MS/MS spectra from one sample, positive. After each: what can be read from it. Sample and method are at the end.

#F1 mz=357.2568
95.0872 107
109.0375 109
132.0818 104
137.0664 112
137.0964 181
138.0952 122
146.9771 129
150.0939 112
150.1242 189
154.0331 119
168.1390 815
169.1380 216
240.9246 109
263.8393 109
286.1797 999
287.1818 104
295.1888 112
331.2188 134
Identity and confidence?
The ion is C22H33N2O2+. Class: Benzene and substituted derivatives. Estimated probability 0.98. Retention time: 3.3 min.

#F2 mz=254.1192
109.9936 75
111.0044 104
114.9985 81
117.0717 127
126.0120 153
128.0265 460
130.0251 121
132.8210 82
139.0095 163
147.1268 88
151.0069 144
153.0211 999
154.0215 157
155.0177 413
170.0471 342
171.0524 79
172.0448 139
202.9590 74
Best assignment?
[M+H]+ of C11H16ClN5: Proguanil, CC(C)NC(=N)NC(N)=Nc1ccc(Cl)cc1. Class: Organonitrogen compounds. Estimated probability 1.00. Retention time: 3.4 min.
Candidates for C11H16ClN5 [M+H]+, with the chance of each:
  1.00 Proguanil, CC(C)NC(=N)NC(N)=Nc1ccc(Cl)cc1
  0.00 other

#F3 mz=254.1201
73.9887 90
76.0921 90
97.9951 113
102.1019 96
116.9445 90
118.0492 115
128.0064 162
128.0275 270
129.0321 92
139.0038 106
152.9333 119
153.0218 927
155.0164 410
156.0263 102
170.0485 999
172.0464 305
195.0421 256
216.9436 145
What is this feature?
[M+H]+ of C11H16ClN5: Proguanil, CC(C)NC(=N)NC(N)=Nc1ccc(Cl)cc1. Estimated probability 1.00. Retention time: 3.4 min.
Candidates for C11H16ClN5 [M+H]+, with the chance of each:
  1.00 Proguanil, CC(C)NC(=N)NC(N)=Nc1ccc(Cl)cc1
  0.00 other

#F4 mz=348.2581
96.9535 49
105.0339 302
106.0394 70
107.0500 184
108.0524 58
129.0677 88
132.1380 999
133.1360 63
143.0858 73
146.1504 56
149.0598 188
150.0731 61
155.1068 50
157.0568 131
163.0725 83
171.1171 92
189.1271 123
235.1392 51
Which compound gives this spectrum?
[M]+ of C21H34NO3: oxyphenonium, CC[N+](C)(CC)CCOC(=O)C(O)(c1ccccc1)C1CCCCC1. Estimated probability 0.93. Retention time: 3.6 min.

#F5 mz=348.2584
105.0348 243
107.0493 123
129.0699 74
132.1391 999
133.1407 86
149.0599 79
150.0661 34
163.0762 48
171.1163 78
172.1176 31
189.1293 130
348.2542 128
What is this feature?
[M]+ of C21H34NO3: oxyphenonium, CC[N+](C)(CC)CCOC(=O)C(O)(c1ccccc1)C1CCCCC1. Estimated probability 0.94. Retention time: 3.8 min.

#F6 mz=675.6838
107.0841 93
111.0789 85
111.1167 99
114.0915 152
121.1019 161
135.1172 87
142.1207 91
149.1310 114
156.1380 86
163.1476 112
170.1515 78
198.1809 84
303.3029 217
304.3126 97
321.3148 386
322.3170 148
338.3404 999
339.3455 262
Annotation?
The ion is C44H87N2O2+. Estimated probability 0.97. Retention time: 8.2 min.

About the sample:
MS platform: maXis
Study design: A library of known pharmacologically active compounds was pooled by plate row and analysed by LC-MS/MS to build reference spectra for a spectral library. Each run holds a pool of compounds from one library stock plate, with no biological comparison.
Dose: 10 µM
Run type: standard
Extract: methanol
Data set: NIH Pharmacologically Active Library
